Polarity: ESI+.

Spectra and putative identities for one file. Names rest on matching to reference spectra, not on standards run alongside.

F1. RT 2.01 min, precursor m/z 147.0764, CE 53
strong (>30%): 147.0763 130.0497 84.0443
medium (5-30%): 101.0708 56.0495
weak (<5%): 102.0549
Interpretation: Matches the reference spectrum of Glutamine. Formula C5H10N2O3, ion [M+H]+, structure N=C(O)CCC(N)C(=O)O.
Annotated peaks: 56.0495 C3H6N+ loss of C2H5NO3; 84.0443 C4H6NO+ loss of CH5NO2; 101.0708 C4H9N2O+ loss of CH2O2; 102.0549 C4H8NO2+ loss of CH3NO; 130.0497 C5H8NO3+ loss of NH3; 147.0763 precursor

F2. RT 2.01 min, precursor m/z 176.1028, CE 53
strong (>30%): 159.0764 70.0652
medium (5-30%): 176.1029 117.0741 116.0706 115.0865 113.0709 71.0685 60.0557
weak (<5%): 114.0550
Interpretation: C6H13N3O3, seen as [M+H]+. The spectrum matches Citrulline, NC(=O)NCCCC(N)C(=O)O (MSI level 2). Isomers are not excluded.
Annotated peaks: 70.0652 C4H8N+; 113.0709 C5H9N2O+ loss of CH5NO2; 114.0550 C5H8NO2+ loss of CH6N2O; 115.0865 C5H11N2O+ loss of CH3NO2; 116.0706 C5H10NO2+ loss of CH4N2O; 159.0764 C6H11N2O3+ loss of NH3; 176.1029 precursor

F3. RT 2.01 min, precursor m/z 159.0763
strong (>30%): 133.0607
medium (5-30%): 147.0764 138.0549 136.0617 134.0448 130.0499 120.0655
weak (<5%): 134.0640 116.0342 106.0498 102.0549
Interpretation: Ion C6H11N2O3+, likely [M+H]+ of C6H10N2O3; structure open. Confidence 0.92.
Annotated peaks: 102.0549 C4H8NO2+ loss of C2H3NO; 106.0498 C3H8NO3+ loss of C3H3N; 120.0655 C4H10NO3+ loss of C2HN; 130.0499 C5H8NO3+ loss of CH3N; 133.0607 C4H9N2O3+ loss of C2H2

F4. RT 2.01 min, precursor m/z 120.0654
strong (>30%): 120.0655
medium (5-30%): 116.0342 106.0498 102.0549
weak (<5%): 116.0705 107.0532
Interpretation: Ion C4H10NO3+, likely [M+H]+ of C4H9NO3; structure open. Confidence 0.98.
Possible structures for C4H9NO3 [M+H]+ (probability): threonine, CC(O)C(N)C(=O)O 15%; something else 85%
Annotated peaks: 102.0549 C4H8NO2+ loss of H2O; 106.0498 C3H8NO3+ loss of CH2; 120.0655 precursor

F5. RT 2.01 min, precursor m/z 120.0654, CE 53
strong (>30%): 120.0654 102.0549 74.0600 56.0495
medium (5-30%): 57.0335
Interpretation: Composition C4H10NO3+; not identified further. Likely class: Carboxylic acids and derivatives. Confidence 1.00.
Annotated peaks: 56.0495 C3H6N+ loss of CH2O2 + H2O; 57.0335 C3H5O+ loss of CH5NO2; 74.0600 C3H8NO+ loss of CH2O2; 102.0549 C4H8NO2+ loss of H2O; 120.0654 precursor

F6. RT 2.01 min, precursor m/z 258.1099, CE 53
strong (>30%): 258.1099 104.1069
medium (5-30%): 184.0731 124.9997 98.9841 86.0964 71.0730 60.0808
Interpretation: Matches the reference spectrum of Glycero-3-phosphocholine. Formula C8H20NO6P, ion [M+H]+, structure C[N+](C)(C)CCOP(=O)([O-])OCC(O)CO.
Annotated peaks: 60.0808 C3H10N+; 86.0964 C5H12N+; 98.9841 H4O4P+; 104.1069 C5H14NO+; 124.9997 C2H6O4P+; 184.0731 C5H15NO4P+ loss of C3H6O2; 258.1099 precursor

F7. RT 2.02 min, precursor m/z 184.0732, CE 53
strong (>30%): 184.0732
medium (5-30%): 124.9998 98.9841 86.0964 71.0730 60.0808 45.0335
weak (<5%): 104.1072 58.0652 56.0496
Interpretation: [M]+ of Phosphocholine (C5H15NO4P); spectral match. C[N+](C)(C)CCOP(=O)(O)O.
Annotated peaks: 45.0335 C2H5O+; 56.0496 C3H6N+; 58.0652 C3H8N+ dimethyliminium; 60.0808 C3H10N+ protonated trimethylamine; 86.0964 C5H12N+ loss of H3PO4; 98.9841 H4O4P+ loss of C5H11N; 104.1072 C5H14NO+ choline; 124.9998 C2H6O4P+ loss of C3H9N; 184.0732 precursor

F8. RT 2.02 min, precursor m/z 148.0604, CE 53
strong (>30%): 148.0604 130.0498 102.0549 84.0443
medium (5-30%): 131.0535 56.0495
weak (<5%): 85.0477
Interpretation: Composition C5H10NO4+; not identified further. Confidence 1.00.
Annotated peaks: 56.0495 C3H6N+ loss of C2H4O4; 84.0443 C4H6NO+ loss of CH2O2 + H2O; 102.0549 C4H8NO2+ loss of CH2O2; 130.0498 C5H8NO3+ loss of H2O; 148.0604 precursor

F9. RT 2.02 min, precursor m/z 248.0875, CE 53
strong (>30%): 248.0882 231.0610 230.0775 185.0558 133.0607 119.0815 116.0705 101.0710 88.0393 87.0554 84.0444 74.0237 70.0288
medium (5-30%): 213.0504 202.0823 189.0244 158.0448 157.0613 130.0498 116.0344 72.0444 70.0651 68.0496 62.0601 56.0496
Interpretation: Composition C8H14N3O6+; not identified further. Confidence 1.00.
Annotated peaks: 56.0496 C3H6N+; 62.0601 C2H8NO+; 68.0496 C4H6N+; 70.0288 C3H4NO+; 70.0651 C4H8N+; 72.0444 C3H6NO+; 74.0237 C2H4NO2+; 84.0444 C4H6NO+; 87.0554 C3H7N2O+; 88.0393 C3H6NO2+; 101.0710 C4H9N2O+; 116.0344 C4H6NO3+; 116.0705 C5H10NO2+; 119.0815 C4H11N2O2+; 130.0498 C5H8NO3+; 133.0607 C4H9N2O3+; 157.0613 C6H9N2O3+ loss of C2H5NO3; 158.0448 C6H8NO4+ loss of C2H6N2O2; 185.0558 C7H9N2O4+ loss of CH5NO2; 202.0823 C7H12N3O4+ loss of CH2O2; 213.0504 C8H9N2O5+ loss of H2O + NH3; 230.0775 C8H12N3O5+ loss of H2O; 231.0610 C8H11N2O6+ loss of NH3; 248.0882 precursor

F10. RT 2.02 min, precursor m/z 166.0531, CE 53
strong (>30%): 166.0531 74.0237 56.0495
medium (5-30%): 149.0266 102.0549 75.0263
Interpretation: Methionine sulfoxide, C5H11NO3S, [M+H]+, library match (level 2). SMILES CS(=O)CCC(N)C(=O)O Stereochemistry is not determined.
Annotated peaks: 56.0495 C3H6N+; 74.0237 C2H4NO2+ loss of C3H8OS; 102.0549 C4H8NO2+ loss of CH4OS; 149.0266 C5H9O3S+ loss of NH3; 166.0531 precursor

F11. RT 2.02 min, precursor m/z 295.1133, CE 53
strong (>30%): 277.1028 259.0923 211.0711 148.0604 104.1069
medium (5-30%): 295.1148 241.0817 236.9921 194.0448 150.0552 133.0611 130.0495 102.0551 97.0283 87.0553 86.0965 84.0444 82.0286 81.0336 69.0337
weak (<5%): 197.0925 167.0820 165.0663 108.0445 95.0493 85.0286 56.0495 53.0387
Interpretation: Ion C10H19N2O8+, likely [M+H]+ of C10H18N2O8; structure open. Confidence 0.97.
Possible structures for C10H18N2O8 [M+H]+ (probability): NC(=O)CC(N)C(=O)OC(C=O)C(O)C(O)C(O)CO 10%; Fructose-asparagine, NC(=O)CC(NCC(=O)C(O)C(O)C(O)CO)C(=O)O 3%; something else 87%
Annotated peaks: 56.0495 C3H6N+; 69.0337 C4H5O+; 81.0336 C5H5O+; 82.0286 C4H4NO+; 84.0444 C4H6NO+; 85.0286 C4H5O2+; 86.0965 C5H12N+; 87.0553 C3H7N2O+; 95.0493 C6H7O+; 97.0283 C5H5O2+; 102.0551 C4H8NO2+; 104.1069 C5H14NO+; 108.0445 C6H6NO+; 130.0495 C5H8NO3+; 133.0611 C4H9N2O3+; 148.0604 C5H10NO4+; 150.0552 C8H8NO2+; 167.0820 C8H11N2O2+; 194.0448 C9H8NO4+; 197.0925 C9H13N2O3+ loss of CH6O5; 211.0711 C9H11N2O4+ loss of CH8O4; 241.0817 C10H13N2O5+ loss of 3 H2O; 259.0923 C10H15N2O6+ loss of 2 H2O; 277.1028 C10H17N2O7+ loss of H2O; 295.1148 precursor

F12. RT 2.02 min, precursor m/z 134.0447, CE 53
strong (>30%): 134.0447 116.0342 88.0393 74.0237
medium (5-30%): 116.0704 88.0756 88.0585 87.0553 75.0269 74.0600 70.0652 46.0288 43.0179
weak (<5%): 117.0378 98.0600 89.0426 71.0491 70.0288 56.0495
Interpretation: C4H7NO4, seen as [M+H]+. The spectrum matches Aspartic acid, NC(CC(=O)O)C(=O)O (MSI level 2).
Annotated peaks: 43.0179 C2H3O+ loss of C2H5NO3; 46.0288 CH4NO+ loss of C3H4O3; 70.0288 C3H4NO+ loss of CH2O2 + H2O; 74.0237 C2H4NO2+ loss of C2H4O2; 88.0393 C3H6NO2+ loss of CH2O2; 116.0342 C4H6NO3+ loss of H2O; 134.0447 precursor

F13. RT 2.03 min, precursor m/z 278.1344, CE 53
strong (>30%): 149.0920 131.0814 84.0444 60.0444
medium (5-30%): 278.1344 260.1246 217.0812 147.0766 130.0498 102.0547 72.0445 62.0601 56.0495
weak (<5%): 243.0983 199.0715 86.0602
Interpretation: Ion C10H20N3O6+, likely [M+H]+ of C10H19N3O6; structure open. Confidence 1.00.
Possible structures for C10H19N3O6 [M+H]+ (probability): NC(CCC(=O)NC(CO)C(=O)NCCO)C(=O)O (in silico) 18%; something else 82%
Annotated peaks: 56.0495 C3H6N+; 60.0444 C2H6NO+; 62.0601 C2H8NO+; 72.0445 C3H6NO+; 84.0444 C4H6NO+; 86.0602 C4H8NO+; 102.0547 C4H8NO2+; 130.0498 C5H8NO3+; 131.0814 C5H11N2O2+; 147.0766 C5H11N2O3+; 149.0920 C5H13N2O3+; 199.0715 C8H11N2O4+ loss of C2H9NO2; 217.0812 C8H13N2O5+ loss of C2H7NO; 260.1246 C10H18N3O5+ loss of H2O; 278.1344 precursor

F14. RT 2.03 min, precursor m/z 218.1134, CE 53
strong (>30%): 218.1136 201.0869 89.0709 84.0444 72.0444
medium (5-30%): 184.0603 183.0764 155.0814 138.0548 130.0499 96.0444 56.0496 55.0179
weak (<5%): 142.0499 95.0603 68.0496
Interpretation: Composition C8H16N3O4+; not identified further. Confidence 1.00.
Annotated peaks: 55.0179 C3H3O+; 56.0496 C3H6N+; 68.0496 C4H6N+; 72.0444 C3H6NO+; 84.0444 C4H6NO+; 89.0709 C3H9N2O+; 95.0603 C5H7N2+; 96.0444 C5H6NO+; 130.0499 C5H8NO3+ loss of C3H8N2O; 138.0548 C7H8NO2+ loss of CH8N2O2; 155.0814 C7H11N2O2+ loss of CH5NO2; 183.0764 C8H11N2O3+ loss of H2O + NH3; 201.0869 C8H13N2O4+ loss of NH3; 218.1136 precursor

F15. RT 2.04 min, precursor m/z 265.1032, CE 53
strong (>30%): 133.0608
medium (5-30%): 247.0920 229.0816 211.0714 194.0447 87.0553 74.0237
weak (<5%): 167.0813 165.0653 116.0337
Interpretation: Ion C9H17N2O7+, likely [M+H]+ of C9H16N2O7; structure open. Confidence 0.95.
Possible structures for C9H16N2O7 [M+H]+ (probability): NC(=O)CC(NC1OC(CO)C(O)C1O)C(=O)O 21%; something else 79%
Annotated peaks: 74.0237 C2H4NO2+; 87.0553 C3H7N2O+; 133.0608 C4H9N2O3+; 194.0447 C9H8NO4+ loss of H9NO3; 211.0714 C9H11N2O4+ loss of 3 H2O; 229.0816 C9H13N2O5+ loss of 2 H2O; 247.0920 C9H15N2O6+ loss of H2O

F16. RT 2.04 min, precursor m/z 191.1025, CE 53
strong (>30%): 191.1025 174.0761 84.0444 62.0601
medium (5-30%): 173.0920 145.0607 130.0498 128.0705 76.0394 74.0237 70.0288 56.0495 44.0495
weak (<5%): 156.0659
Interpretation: Composition C7H15N2O4+; not identified further. Confidence 1.00.
Annotated peaks: 44.0495 C2H6N+; 56.0495 C3H6N+; 62.0601 C2H8NO+; 70.0288 C3H4NO+; 74.0237 C2H4NO2+; 76.0394 C2H6NO2+; 84.0444 C4H6NO+; 128.0705 C6H10NO2+ loss of CH5NO2; 130.0498 C5H8NO3+ loss of C2H7NO; 145.0607 C5H9N2O3+ loss of C2H6O; 173.0920 C7H13N2O3+ loss of H2O; 174.0761 C7H12NO4+ loss of NH3; 191.1025 precursor

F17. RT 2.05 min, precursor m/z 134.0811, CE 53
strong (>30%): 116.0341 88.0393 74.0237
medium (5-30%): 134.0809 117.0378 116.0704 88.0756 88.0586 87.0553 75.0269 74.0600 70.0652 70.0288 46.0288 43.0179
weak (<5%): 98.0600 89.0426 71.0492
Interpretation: Composition C5H12NO3+; not identified further. Likely class: Carboxylic acids and derivatives. Confidence 1.00.
Annotated peaks: 43.0179 C2H3O+ loss of C3H9NO2; 46.0288 CH4NO+ loss of C4H8O2; 70.0288 C3H4NO+ loss of C2H8O2; 70.0652 C4H8N+ loss of CH2O2 + H2O; 71.0492 C4H7O+ loss of CH5NO2; 74.0237 C2H4NO2+ loss of C3H8O; 74.0600 C3H8NO+ loss of C2H4O2; 88.0393 C3H6NO2+ loss of C2H6O; 88.0756 C4H10NO+ loss of CH2O2; 116.0704 C5H10NO2+ loss of H2O; 134.0809 precursor

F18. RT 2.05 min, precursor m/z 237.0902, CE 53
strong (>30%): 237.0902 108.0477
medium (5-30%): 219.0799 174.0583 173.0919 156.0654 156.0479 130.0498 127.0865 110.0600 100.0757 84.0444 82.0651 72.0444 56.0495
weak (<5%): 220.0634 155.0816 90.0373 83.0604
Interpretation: Composition C8H17N2O4S+; not identified further. Confidence 1.00.
Annotated peaks: 56.0495 C3H6N+; 72.0444 C3H6NO+; 82.0651 C5H8N+; 84.0444 C4H6NO+; 100.0757 C5H10NO+; 108.0477 C3H10NOS+; 110.0600 C6H8NO+; 127.0865 C6H11N2O+; 130.0498 C5H8NO3+; 155.0816 C7H11N2O2+ loss of CH6O2S; 156.0479 C7H10NOS+ loss of CH7NO3; 156.0654 C7H10NO3+ loss of CH7NOS; 173.0919 C7H13N2O3+ loss of CH4OS; 174.0583 C7H12NO2S+ loss of CH5NO2; 219.0799 C8H15N2O3S+ loss of H2O; 220.0634 C8H14NO4S+ loss of NH3; 237.0902 precursor

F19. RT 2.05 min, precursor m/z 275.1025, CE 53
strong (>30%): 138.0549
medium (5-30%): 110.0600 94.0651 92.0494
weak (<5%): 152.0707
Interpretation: Composition C14H15N2O4+; not identified further. Confidence 1.00.
Annotated peaks: 92.0494 C6H6N+; 94.0651 C6H8N+; 110.0600 C6H8NO+; 138.0549 C7H8NO2+

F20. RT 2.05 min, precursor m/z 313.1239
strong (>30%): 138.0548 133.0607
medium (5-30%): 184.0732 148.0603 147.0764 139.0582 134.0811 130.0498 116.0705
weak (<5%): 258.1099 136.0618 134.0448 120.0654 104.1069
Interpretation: Composition C10H21N2O9+; not identified further. This ion alone may not settle the call. Confidence 0.97.
Annotated peaks: 104.1069 C5H14NO+; 116.0705 C5H10NO2+; 120.0654 C4H10NO3+; 130.0498 C5H8NO3+; 133.0607 C4H9N2O3+; 134.0448 C4H8NO4+; 134.0811 C5H12NO3+; 138.0548 C7H8NO2+; 147.0764 C5H11N2O3+; 148.0603 C5H10NO4+

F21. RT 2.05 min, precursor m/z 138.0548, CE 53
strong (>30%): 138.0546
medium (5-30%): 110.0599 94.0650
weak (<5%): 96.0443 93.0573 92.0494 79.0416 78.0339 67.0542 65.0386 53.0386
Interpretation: Composition C7H8NO2+; not identified further. Confidence 1.00.
Annotated peaks: 53.0386 C4H5+ loss of C3H3NO2; 65.0386 C5H5+ loss of C2H3NO2; 67.0542 C5H7+ loss of C2HNO2; 78.0339 C5H4N+ loss of C2H4O2; 92.0494 C6H6N+ loss of CH2O2; 93.0573 C6H7N+•; 94.0650 C6H8N+ loss of CO2; 96.0443 C5H6NO+ loss of C2H2O; 110.0599 C6H8NO+ loss of CO; 138.0546 precursor
